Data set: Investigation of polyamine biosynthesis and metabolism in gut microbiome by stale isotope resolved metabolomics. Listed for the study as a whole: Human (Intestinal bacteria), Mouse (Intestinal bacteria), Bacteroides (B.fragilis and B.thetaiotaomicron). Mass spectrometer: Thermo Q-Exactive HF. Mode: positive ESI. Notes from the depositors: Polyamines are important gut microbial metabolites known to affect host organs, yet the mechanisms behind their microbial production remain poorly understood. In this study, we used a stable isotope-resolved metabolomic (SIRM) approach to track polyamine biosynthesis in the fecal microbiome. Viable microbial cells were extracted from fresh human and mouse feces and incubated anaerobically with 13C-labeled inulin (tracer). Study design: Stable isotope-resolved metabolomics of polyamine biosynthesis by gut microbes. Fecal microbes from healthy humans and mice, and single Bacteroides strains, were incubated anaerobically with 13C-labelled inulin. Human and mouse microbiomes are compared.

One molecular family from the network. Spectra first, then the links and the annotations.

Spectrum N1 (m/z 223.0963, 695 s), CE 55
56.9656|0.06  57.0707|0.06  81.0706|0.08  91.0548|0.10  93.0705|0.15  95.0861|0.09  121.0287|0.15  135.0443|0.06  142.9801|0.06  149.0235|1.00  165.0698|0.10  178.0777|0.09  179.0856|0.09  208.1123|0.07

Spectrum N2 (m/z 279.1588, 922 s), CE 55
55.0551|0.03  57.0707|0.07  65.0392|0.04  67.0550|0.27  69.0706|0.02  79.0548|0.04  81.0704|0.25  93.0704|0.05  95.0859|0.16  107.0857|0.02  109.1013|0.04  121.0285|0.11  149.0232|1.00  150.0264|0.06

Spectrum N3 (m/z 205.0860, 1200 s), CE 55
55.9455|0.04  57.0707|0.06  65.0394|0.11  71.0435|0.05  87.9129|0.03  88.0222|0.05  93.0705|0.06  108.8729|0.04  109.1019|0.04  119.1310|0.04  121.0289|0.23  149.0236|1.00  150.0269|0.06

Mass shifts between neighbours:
N1 to N2: +56.0625, +C4H8
N3 to N2: +74.0727, +C4H10O

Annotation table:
N2: Main product ions: 149.0232 C8H5O3+, 95.0859 C7H11+, 81.0704 C6H9+, 67.0550 C5H7+. Formula C16H22O4, ion [M+H]+. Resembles Dibutyl phthalate (CCCCOC(=O)c1ccccc1C(=O)OCCCC) but not peak for peak; possibly an isomer. Belongs to Benzene and substituted derivatives.
N1: The ion is C12H15O4+.
N3: Peaks explained: 149.0236 C8H5O3+, 121.0289 C7H5O2+, 65.0394 C5H5+. The ion is C12H13O3+. Class: Benzene and substituted derivatives. Confidence 1.00.
